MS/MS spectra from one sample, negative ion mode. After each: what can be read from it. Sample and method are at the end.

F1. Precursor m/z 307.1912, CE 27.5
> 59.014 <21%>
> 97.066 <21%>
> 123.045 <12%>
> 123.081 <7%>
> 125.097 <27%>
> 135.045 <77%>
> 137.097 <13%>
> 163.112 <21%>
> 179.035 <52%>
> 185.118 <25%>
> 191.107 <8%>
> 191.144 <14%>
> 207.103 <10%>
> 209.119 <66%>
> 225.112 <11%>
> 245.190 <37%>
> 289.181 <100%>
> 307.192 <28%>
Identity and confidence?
Likely formula C18H28O4 ([M-H]-, ion C18H27O4-). Estimated probability 0.98.
Peak assignments: 59.014 C2H3O2-; 97.066 C6H9O-; 123.045 C7H7O2-; 123.081 C8H11O-; 125.097 C8H13O-; 135.045 C8H7O2-; 137.097 C9H13O-; 163.112 C11H15O-; 179.035 C9H7O4-; 185.118 C10H17O3-; 191.107 C12H15O2-; 191.144 C13H19O-; 207.103 C12H15O3-; 209.119 C12H17O3-; 225.112 C12H17O4-; 245.190 C17H25O-; 289.181 C18H25O3-; 307.192 precursor

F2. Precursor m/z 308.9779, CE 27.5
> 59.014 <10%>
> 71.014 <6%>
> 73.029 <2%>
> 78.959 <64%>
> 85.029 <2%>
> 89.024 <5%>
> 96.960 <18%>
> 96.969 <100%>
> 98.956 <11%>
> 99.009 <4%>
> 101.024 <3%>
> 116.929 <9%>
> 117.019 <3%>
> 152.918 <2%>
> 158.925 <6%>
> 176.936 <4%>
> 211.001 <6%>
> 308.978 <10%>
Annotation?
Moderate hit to Ribulose 1,5-bisphosphate, O=C(COP(=O)(O)O)C(O)C(O)COP(=O)(O)O; C5H12O11P2 as [M-H]-. The formula is firmer than the structure. The isomer O=C(C(O)COP(=O)(O)O)C(O)COP(=O)(O)O fits about as well. Class: Organic oxygen compounds / Organooxygen compounds. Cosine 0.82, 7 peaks.
Peak assignments: 78.959 O3P-; 96.969 H2O4P-; 176.936 H3O7P2-; 211.001 C5H8O7P-; 308.978 precursor

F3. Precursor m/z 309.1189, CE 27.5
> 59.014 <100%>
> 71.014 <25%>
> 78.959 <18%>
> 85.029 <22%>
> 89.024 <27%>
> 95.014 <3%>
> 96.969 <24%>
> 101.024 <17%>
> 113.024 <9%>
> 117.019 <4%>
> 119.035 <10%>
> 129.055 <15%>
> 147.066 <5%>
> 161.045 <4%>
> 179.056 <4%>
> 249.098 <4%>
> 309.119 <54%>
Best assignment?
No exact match. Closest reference: Trehalose, OCC1OC(OC2OC(CO)C(O)C(O)C2O)C(O)C(O)C1O ([M-H]- 341.1089), shifted by -31.9898 (-O2). (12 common, 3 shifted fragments) Ion C12H21O9-, neutral C12H22O9. Probably two oxygens fewer; the site is not known. Treat the relationship as a lead only. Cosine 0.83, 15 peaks.
Peak assignments: 59.014 C2H3O2-; 71.014 C3H3O2-; 85.029 C4H5O2-; 89.024 C3H5O3-; 95.014 C5H3O2-; 101.024 C4H5O3-; 113.024 C5H5O3-; 119.035 C4H7O4-; 129.055 C6H9O3-; 147.066 C6H11O4-; 161.045 C6H9O5-; 179.056 C6H11O6-; 309.119 precursor

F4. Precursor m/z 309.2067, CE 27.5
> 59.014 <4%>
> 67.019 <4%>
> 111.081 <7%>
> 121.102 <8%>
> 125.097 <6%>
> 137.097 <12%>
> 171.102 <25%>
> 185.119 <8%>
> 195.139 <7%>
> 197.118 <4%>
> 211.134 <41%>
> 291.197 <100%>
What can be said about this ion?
The ion is C18H29O4-. Class: Fatty Acyls. Estimated probability 1.00.
Peak assignments: 111.081 C7H11O-; 121.102 C9H13-; 125.097 C8H13O-; 137.097 C9H13O-; 171.102 C9H15O3-; 185.119 C10H17O3-; 195.139 C12H19O2-; 211.134 C12H19O3-; 291.197 C18H27O3-

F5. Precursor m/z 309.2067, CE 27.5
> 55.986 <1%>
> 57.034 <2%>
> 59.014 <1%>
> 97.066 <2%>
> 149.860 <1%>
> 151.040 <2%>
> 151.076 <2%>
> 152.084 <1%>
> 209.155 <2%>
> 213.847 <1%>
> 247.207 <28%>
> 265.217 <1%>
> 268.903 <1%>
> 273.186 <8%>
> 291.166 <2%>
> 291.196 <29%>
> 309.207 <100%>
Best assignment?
The ion is C18H29O4-. Class: Fatty Acyls. Estimated probability 1.00.
Peak assignments: 57.034 C3H5O-; 59.014 C2H3O2-; 97.066 C6H9O-; 151.040 C8H7O3-; 151.076 C9H11O2-; 209.155 C13H21O2-; 247.207 C17H27O-; 265.217 C17H29O2-; 273.186 C18H25O2-; 291.196 C18H27O3-; 309.207 precursor

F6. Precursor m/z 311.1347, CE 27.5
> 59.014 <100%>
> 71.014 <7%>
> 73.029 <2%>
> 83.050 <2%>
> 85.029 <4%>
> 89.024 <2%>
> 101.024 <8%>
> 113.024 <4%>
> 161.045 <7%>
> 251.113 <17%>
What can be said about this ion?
Likely formula C10H20O7 ([M+CH3COO]-, ion C12H23O9-). Estimated probability 0.91.
Peak assignments: 59.014 C2H3O2-; 71.014 C3H3O2-; 85.029 C4H5O2-; 101.024 C4H5O3-; 161.045 C6H9O5-; 251.113 C10H19O7-

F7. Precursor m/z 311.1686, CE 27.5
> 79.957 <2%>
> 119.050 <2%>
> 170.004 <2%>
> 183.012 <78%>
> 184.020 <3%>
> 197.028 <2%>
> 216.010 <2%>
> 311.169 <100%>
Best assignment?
Likely formula C17H28O3S ([M-H]-, ion C17H27O3S-). Class: Benzene and substituted derivatives. Estimated probability 0.99.
Peak assignments: 183.012 C8H7O3S-; 311.169 precursor
Possible structures for C17H28O3S [M-H]- (probability): 4-undecan-3-ylbenzenesulfonic acid, CCCCCCCCC(CC)c1ccc(S(=O)(=O)O)cc1, p=0.13; 4-undecan-6-ylbenzenesulfonic acid, CCCCCC(CCCCC)c1ccc(S(=O)(=O)O)cc1, p=0.11; C11-LAS, CCCCCCC(CCCC)c1ccc(S(=O)(=O)O)cc1, p=0.07; 4-undecan-2-ylbenzenesulfonic acid, CCCCCCCCCC(C)c1ccc(S(=O)(=O)O)cc1, p=0.07; other, p=0.62

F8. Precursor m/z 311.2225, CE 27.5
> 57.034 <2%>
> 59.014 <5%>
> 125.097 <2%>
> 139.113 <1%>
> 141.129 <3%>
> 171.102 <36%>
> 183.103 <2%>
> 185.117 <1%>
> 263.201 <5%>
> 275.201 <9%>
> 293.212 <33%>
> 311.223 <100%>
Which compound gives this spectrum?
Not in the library, but it fragments like FA 18:2;O offset by +15.9949 = +O. (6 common, 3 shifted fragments) So [M-H]- of C18H32O4. Likely change: an extra oxygen (hydroxylated or oxidized form). Treat the relationship as a lead only. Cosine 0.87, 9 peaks.
Peak assignments: 125.097 C8H13O-; 139.113 C9H15O-; 141.129 C9H17O-; 171.102 C9H15O3-; 183.103 C10H15O3-; 185.117 C10H17O3-; 275.201 C18H27O2-; 293.212 C18H29O3-; 311.223 precursor

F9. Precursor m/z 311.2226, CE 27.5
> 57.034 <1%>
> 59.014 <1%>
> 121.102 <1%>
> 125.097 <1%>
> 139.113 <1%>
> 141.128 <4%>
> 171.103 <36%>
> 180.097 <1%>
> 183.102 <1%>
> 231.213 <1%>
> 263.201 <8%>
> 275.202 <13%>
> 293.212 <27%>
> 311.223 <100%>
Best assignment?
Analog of FA 18:2;O; mass difference +15.9949, +O. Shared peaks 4, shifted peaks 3. That gives C18H32O4 ([M-H]-). Reads as an extra oxygen (hydroxylated or oxidized form). The link is tentative. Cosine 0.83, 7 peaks.
Peak assignments: 125.097 C8H13O-; 139.113 C9H15O-; 141.128 C9H17O-; 171.103 C9H15O3-; 183.102 C10H15O3-; 275.202 C18H27O2-; 293.212 C18H29O3-; 311.223 precursor

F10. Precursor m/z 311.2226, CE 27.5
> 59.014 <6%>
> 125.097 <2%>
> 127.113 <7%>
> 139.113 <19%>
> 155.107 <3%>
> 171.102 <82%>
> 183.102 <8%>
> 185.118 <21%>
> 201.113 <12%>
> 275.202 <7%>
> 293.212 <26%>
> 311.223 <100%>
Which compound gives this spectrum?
The ion is C18H31O4-. Estimated probability 1.00.
Peak assignments: 59.014 C2H3O2-; 127.113 C8H15O-; 139.113 C9H15O-; 171.102 C9H15O3-; 183.102 C10H15O3-; 185.118 C10H17O3-; 201.113 C10H17O4-; 275.202 C18H27O2-; 293.212 C18H29O3-; 311.223 precursor

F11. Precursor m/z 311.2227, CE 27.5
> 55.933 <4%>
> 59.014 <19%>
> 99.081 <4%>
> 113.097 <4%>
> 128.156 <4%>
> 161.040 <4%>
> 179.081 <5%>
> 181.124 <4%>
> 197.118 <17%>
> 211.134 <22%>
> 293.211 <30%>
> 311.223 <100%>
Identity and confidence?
Likely formula C18H32O4 ([M-H]-, ion C18H31O4-). Estimated probability 0.94.
Peak assignments: 59.014 C2H3O2-; 99.081 C6H11O-; 113.097 C7H13O-; 181.124 C11H17O2-; 197.118 C11H17O3-; 211.134 C12H19O3-; 293.211 C18H29O3-; 311.223 precursor

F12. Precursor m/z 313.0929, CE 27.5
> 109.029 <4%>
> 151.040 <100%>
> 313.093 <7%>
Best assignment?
Likely formula C14H18O8 ([M-H]-, ion C14H17O8-). Estimated probability 0.99.
Peak assignments: 109.029 C6H5O2-; 151.040 C8H7O3-; 313.093 precursor

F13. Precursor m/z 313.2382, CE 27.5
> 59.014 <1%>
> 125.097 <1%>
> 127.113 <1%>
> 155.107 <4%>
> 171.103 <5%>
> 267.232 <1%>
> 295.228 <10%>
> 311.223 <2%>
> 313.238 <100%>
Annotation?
The ion is C18H33O4-. Class: Fatty Acyls. Estimated probability 1.00.
Peak assignments: 59.014 C2H3O2-; 125.097 C8H13O-; 127.113 C8H15O-; 155.107 C9H15O2-; 171.103 C9H15O3-; 267.232 C17H31O2-; 295.228 C18H31O3-; 313.238 precursor

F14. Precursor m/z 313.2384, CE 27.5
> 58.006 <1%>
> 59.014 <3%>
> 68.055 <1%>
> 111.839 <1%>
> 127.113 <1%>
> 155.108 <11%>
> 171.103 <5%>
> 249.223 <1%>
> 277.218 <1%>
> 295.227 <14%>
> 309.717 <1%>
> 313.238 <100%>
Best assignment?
The ion is C18H33O4-. Class: Fatty Acyls. Estimated probability 1.00.
Peak assignments: 59.014 C2H3O2-; 127.113 C8H15O-; 155.108 C9H15O2-; 171.103 C9H15O3-; 277.218 C18H29O2-; 295.227 C18H31O3-; 313.238 precursor

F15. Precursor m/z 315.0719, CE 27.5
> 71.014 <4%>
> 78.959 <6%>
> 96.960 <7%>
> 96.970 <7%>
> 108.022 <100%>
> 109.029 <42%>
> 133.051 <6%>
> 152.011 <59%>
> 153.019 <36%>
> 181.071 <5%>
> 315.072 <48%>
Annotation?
Likely formula C13H16O9 ([M-H]-, ion C13H15O9-). Class: Organooxygen compounds. Estimated probability 0.99.
Peak assignments: 108.022 C6H4O2-•; 109.029 C6H5O2-; 133.051 C5H9O4-; 152.011 C7H4O4-•; 153.019 C7H5O4-; 315.072 precursor
Possible structures for C13H16O9 [M-H]- (probability): gentisic acid 5-O-beta-glucoside, O=C(O)c1cc(OC2OC(CO)C(O)C(O)C2O)ccc1O, p=0.15; Protocatechuic acid 4-O-beta-glucoside, O=C(O)c1ccc(OC2OC(CO)C(O)C(O)C2O)c(O)c1, p=0.04; 2,3-dihydroxybenzoic acid 3-O-glucoside, O=C(O)c1cccc(OC2OC(CO)C(O)C(O)C2O)c1O, p=0.03; 2,5-dihydroxybenzoic acid 2-O-glucoside, O=C(O)c1cc(O)ccc1OC1OC(CO)C(O)C(O)C1O, p=0.03; other, p=0.75

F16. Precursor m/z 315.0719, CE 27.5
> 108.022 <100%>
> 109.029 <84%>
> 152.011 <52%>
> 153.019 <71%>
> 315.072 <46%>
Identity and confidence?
Likely formula C13H16O9 ([M-H]-, ion C13H15O9-). Class: Organooxygen compounds. Estimated probability 1.00.
Peak assignments: 108.022 C6H4O2-•; 109.029 C6H5O2-; 152.011 C7H4O4-•; 153.019 C7H5O4-; 315.072 precursor
Possible structures for C13H16O9 [M-H]- (probability): gentisic acid 5-O-beta-glucoside, O=C(O)c1cc(OC2OC(CO)C(O)C(O)C2O)ccc1O, p=0.15; Protocatechuic acid 4-O-beta-glucoside, O=C(O)c1ccc(OC2OC(CO)C(O)C(O)C2O)c(O)c1, p=0.04; 2,3-dihydroxybenzoic acid 3-O-glucoside, O=C(O)c1cccc(OC2OC(CO)C(O)C(O)C2O)c1O, p=0.03; 2,5-dihydroxybenzoic acid 2-O-glucoside, O=C(O)c1cc(O)ccc1OC1OC(CO)C(O)C(O)C1O, p=0.03; other, p=0.75

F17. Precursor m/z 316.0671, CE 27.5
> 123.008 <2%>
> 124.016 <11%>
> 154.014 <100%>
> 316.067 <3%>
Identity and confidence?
Likely formula C12H15NO9 ([M-H]-, ion C12H14NO9-). Class: Organooxygen compounds. Estimated probability 1.00.
Peak assignments: 124.016 C6H4O3-•; 154.014 C6H4NO4-; 316.067 precursor
Possible structures for C12H15NO9 [M-H]- (probability): O=[N+]([O-])c1ccc(O)c(OC2OC(CO)C(O)C(O)C2O)c1 (in silico), p=0.07; O=[N+]([O-])c1ccc(OC2OC(CO)C(O)C(O)C2O)c(O)c1 (in silico), p=0.06; other, p=0.87

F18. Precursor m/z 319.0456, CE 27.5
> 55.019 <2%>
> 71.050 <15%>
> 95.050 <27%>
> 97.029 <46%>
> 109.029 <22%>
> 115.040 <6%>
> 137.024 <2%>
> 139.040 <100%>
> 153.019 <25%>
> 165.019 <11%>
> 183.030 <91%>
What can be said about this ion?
Likely formula C15H12O8 ([M-H]-, ion C15H11O8-). Class: Depsides and depsidones. Estimated probability 1.00.
Peak assignments: 97.029 C5H5O2-; 109.029 C6H5O2-; 139.040 C7H7O3-; 153.019 C7H5O4-; 165.019 C8H5O4-; 183.030 C8H7O5-

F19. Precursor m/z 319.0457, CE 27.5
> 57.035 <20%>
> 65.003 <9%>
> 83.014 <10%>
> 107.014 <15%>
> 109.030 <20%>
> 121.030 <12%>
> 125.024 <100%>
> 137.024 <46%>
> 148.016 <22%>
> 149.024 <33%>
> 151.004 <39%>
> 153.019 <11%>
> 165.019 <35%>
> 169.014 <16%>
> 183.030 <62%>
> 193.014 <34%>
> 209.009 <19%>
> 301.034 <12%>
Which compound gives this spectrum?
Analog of 2-(2,6-Dihydroxyphenyl)-3,5,7-trihydroxychromen-4-one (O=c1c(O)c(-c2c(O)cccc2O)oc2cc(O)cc(O)c12); mass difference +18.0106, +H2O. (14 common, 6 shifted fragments) That gives C15H11O8-. The formula is firmer than the structure.
Peak assignments: 57.035 C3H5O-; 65.003 C4HO-; 83.014 C4H3O2-; 109.030 C6H5O2-; 121.030 C7H5O2-; 125.024 C6H5O3-; 137.024 C7H5O3-; 149.024 C8H5O3-; 153.019 C7H5O4-; 165.019 C8H5O4-; 169.014 C7H5O5-; 193.014 C9H5O5-

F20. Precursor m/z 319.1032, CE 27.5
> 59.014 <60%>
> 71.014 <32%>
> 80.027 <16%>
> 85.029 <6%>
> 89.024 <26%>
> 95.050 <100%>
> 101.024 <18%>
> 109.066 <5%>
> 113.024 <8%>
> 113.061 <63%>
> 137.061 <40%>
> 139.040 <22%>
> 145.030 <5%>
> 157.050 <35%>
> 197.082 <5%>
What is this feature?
The ion is C13H19O9-. Estimated probability 1.00.
Peak assignments: 59.014 C2H3O2-; 71.014 C3H3O2-; 80.027 C5H4O-•; 85.029 C4H5O2-; 89.024 C3H5O3-; 95.050 C6H7O-; 101.024 C4H5O3-; 109.066 C7H9O-; 113.024 C5H5O3-; 113.061 C6H9O2-; 137.061 C8H9O2-; 139.040 C7H7O3-; 145.030 C9H5O2-; 157.050 C7H9O4-; 197.082 C10H13O4-

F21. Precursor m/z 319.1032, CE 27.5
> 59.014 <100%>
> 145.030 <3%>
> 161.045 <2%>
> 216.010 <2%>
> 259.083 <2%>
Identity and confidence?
The ion is C13H19O9-. Estimated probability 1.00.
Peak assignments: 59.014 C2H3O2-

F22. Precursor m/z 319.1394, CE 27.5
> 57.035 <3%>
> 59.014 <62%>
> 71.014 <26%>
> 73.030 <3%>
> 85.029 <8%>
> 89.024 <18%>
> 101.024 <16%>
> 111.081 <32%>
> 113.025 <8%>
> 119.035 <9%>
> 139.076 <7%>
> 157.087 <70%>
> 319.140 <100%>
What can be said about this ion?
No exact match. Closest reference: Hydroxytyrosol 1-O-glucoside, OCC1OC(OCCc2ccc(O)c(O)c2)C(O)C(O)C1O ([M-H]- 315.1085), shifted by +4.0313 (+H4). (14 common, 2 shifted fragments) Ion C14H23O8-, neutral C14H24O8. The link is tentative.
Peak assignments: 57.035 C3H5O-; 59.014 C2H3O2-; 71.014 C3H3O2-; 73.030 C3H5O2-; 85.029 C4H5O2-; 89.024 C3H5O3-; 101.024 C4H5O3-; 113.025 C5H5O3-; 119.035 C4H7O4-; 139.076 C8H11O2-; 157.087 C8H13O3-; 319.140 precursor

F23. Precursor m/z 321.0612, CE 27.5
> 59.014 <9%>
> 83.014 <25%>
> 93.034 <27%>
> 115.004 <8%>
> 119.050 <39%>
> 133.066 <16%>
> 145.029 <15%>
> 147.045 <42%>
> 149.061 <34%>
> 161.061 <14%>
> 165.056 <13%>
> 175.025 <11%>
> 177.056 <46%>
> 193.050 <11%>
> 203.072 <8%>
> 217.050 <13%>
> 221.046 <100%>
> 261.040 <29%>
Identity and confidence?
The ion is C15H13O8-. Estimated probability 1.00.
Peak assignments: 59.014 C2H3O2-; 83.014 C4H3O2-; 93.034 C6H5O-; 115.004 C4H3O4-; 119.050 C8H7O-; 133.066 C9H9O-; 145.029 C9H5O2-; 147.045 C9H7O2-; 149.061 C9H9O2-; 161.061 C10H9O2-; 165.056 C9H9O3-; 175.025 C6H7O6-; 177.056 C10H9O3-; 193.050 C10H9O4-; 203.072 C12H11O3-; 217.050 C12H9O4-; 221.046 C11H9O5-; 261.040 C13H9O6-

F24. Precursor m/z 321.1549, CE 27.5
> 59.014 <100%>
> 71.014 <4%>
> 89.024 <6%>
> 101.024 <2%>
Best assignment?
Likely formula C14H26O8 ([M-H]-, ion C14H25O8-). Estimated probability 0.72.
Peak assignments: 59.014 C2H3O2-; 71.014 C3H3O2-; 89.024 C3H5O3-

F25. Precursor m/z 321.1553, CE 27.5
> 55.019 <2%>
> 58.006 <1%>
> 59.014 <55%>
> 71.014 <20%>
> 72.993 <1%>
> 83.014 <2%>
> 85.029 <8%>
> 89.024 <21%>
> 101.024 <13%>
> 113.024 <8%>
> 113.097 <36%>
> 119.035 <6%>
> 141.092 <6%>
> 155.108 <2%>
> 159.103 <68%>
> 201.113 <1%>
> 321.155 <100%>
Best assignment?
Likely formula C14H26O8 ([M-H]-, ion C14H25O8-). Class: Fatty Acyls. Estimated probability 0.99.
Peak assignments: 59.014 C2H3O2-; 71.014 C3H3O2-; 85.029 C4H5O2-; 89.024 C3H5O3-; 101.024 C4H5O3-; 113.024 C5H5O3-; 113.097 C7H13O-; 119.035 C4H7O4-; 141.092 C8H13O2-; 159.103 C8H15O3-; 321.155 precursor
Possible structures for C14H26O8 [M-H]- (probability): CCCCCCC(OC1OC(CO)C(O)C(O)C1O)C(=O)O (in silico), p=0.16; other, p=0.84

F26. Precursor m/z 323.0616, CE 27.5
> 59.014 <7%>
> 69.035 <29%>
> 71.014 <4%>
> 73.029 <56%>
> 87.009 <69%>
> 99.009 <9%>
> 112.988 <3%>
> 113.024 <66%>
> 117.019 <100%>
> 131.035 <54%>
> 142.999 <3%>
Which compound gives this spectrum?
Likely formula C11H16O11 ([M-H]-, ion C11H15O11-). Estimated probability 0.72.
Peak assignments: 59.014 C2H3O2-; 69.035 C4H5O-; 73.029 C3H5O2-; 87.009 C3H3O3-; 99.009 C4H3O3-; 113.024 C5H5O3-; 117.019 C4H5O4-; 131.035 C5H7O4-

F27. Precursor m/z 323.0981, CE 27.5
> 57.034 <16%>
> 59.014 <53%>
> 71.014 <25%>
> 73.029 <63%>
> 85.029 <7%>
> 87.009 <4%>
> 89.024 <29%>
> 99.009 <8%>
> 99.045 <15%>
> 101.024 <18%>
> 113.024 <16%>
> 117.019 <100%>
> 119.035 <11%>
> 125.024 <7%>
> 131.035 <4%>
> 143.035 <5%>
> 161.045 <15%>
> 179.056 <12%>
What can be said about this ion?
Likely formula C12H20O10 ([M-H]-, ion C12H19O10-). Estimated probability 0.97.
Peak assignments: 57.034 C3H5O-; 59.014 C2H3O2-; 71.014 C3H3O2-; 73.029 C3H5O2-; 85.029 C4H5O2-; 89.024 C3H5O3-; 99.009 C4H3O3-; 99.045 C5H7O2-; 101.024 C4H5O3-; 113.024 C5H5O3-; 117.019 C4H5O4-; 119.035 C4H7O4-; 125.024 C6H5O3-; 131.035 C5H7O4-; 143.035 C6H7O4-; 161.045 C6H9O5-; 179.056 C6H11O6-

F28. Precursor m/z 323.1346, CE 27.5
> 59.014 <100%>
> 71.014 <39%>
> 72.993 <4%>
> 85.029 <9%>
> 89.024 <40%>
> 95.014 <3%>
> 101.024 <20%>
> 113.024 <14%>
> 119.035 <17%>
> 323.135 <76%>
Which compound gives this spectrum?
Likely formula C13H24O9 ([M-H]-, ion C13H23O9-). Estimated probability 0.97.
Peak assignments: 59.014 C2H3O2-; 71.014 C3H3O2-; 85.029 C4H5O2-; 89.024 C3H5O3-; 101.024 C4H5O3-; 113.024 C5H5O3-; 119.035 C4H7O4-; 323.135 precursor

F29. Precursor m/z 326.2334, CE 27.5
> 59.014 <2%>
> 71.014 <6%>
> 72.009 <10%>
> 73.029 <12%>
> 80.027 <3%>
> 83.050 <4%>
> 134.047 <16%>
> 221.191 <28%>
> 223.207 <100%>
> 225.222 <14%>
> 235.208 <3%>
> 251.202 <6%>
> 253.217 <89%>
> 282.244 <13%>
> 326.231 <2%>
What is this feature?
Tentative composition C18H32NO4-. Estimated probability 0.51.
Peak assignments: 71.014 C3H3O2-; 72.009 C2H2NO2-; 73.029 C3H5O2-; 221.191 C15H25O-; 223.207 C15H27O-; 225.222 C15H29O-; 251.202 C16H27O2-; 253.217 C16H29O2-; 282.244 C17H32NO2-; 326.231 precursor

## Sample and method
Organism listed for the study: Nerium oleander
MS platform: Q Exactive
Project: Reference metabolome of Nerium oleander, several tissues, redundant spectra removed
